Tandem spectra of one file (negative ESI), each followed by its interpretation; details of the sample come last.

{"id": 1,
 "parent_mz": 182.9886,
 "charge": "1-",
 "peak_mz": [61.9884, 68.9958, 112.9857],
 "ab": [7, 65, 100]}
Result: Ion formula C3HF6O2-; adduct and structure open. Retention 713 s. CE 77.
Fragment ions: m/z 68.9958 CF3-; m/z 112.9857 C2F3O2- loss of CHF3

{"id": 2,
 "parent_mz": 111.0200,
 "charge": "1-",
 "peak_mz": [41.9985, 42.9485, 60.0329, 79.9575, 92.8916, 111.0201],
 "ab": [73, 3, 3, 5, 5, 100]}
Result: Ion formula C4H3N2O2-; adduct and structure open. Retention 715 s. CE 77.
Fragment ions: m/z 41.9985 CNO- loss of C3H3NO; m/z 111.0201 precursor
Structure candidates for C4H4N2O2 [M-H]-, most likely first: Uracil, O=c1cc[nH]c(=O)[nH]1 16%; none of these 84%

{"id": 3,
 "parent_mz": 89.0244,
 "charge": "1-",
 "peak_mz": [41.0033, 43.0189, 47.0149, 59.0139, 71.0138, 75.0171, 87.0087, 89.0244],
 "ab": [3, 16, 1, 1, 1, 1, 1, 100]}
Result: Ion formula C3H5O3-; adduct and structure open. Retention 716 s. CE 77.
Fragment ions: m/z 41.0033 C2HO- loss of CH4O2; m/z 43.0189 C2H3O- loss of CH2O2; m/z 59.0139 C2H3O2- loss of CH2O; m/z 71.0138 C3H3O2- loss of H2O; m/z 89.0244 precursor

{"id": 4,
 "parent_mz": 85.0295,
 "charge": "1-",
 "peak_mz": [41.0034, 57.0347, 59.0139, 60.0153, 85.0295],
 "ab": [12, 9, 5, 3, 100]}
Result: Ion C4H5O2-, likely [M-H]- of C4H6O2; structure open. Retention 716 s. CE 77.
Fragment ions: m/z 41.0034 C2HO- loss of C2H4O; m/z 57.0347 C3H5O- loss of CO; m/z 59.0139 C2H3O2- loss of C2H2; m/z 85.0295 precursor
Structure candidates for C4H6O2 [M-H]-, most likely first: Methacrylic acid, C=C(C)C(=O)O 15%; But-3-enoic acid, C=CCC(=O)O 8%; buta-1,3-diene-2,3-diol, C=C(O)C(=C)O 8%; Vinyl acetate, C=COC(C)=O 4%; none of these 65%

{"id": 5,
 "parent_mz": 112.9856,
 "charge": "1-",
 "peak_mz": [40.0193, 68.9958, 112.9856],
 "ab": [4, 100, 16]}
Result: Ion formula C2F3O2-; adduct and structure open. Possibly formed in the source. Retention 718 s. CE 77.
Fragment ions: m/z 68.9958 CF3- loss of CO2; m/z 112.9856 precursor

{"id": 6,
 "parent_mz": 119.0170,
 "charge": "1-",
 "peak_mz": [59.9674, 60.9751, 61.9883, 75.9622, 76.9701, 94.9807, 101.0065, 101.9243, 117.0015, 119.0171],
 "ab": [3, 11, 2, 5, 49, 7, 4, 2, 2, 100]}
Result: Best ion formula, uncertain: C4H7O2S-. Likely class: Sulfonyls. Retention 718 s. CE 77.
Fragment ions: m/z 60.9751 CHOS- loss of C3H6O; m/z 76.9701 CHO2S- loss of C3H6; m/z 101.0065 C4H5OS- loss of H2O; m/z 119.0171 precursor

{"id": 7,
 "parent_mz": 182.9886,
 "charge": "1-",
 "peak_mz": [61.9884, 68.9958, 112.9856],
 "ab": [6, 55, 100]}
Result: Ion formula C3HF6O2-; adduct and structure open. Retention 718 s. CE 77.
Fragment ions: m/z 68.9958 CF3-; m/z 112.9856 C2F3O2- loss of CHF3

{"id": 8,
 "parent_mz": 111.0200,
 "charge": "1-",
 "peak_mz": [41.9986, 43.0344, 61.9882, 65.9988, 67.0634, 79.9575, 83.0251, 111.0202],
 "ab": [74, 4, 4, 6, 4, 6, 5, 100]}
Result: Ion C4H3N2O2-, likely [M-H]- of C4H4N2O2; structure open. Retention 720 s. CE 77.
Fragment ions: m/z 41.9986 CNO- loss of C3H3NO; m/z 65.9988 C3NO- loss of CH3NO; m/z 83.0251 C3H3N2O- loss of CO; m/z 111.0202 precursor
Structure candidates for C4H4N2O2 [M-H]-, most likely first: Uracil, O=c1cc[nH]c(=O)[nH]1 36%; 2-methylideneimidazolidine-4,5-dione, C=C1NC(=O)C(=O)N1 5%; 5-methylimidazole-2,4-dione, CC1=NC(=O)NC1=O 3%; pyrazine-2,5-diol, Oc1cnc(O)cn1 3%; none of these 53%

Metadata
Organism: Mus musculus
MS platform: Thermo orbitrap exploris 240
Material: differentiated brown adipocytes
Genotype: control (empty vector)
Treatment: unlabeled BCAA
This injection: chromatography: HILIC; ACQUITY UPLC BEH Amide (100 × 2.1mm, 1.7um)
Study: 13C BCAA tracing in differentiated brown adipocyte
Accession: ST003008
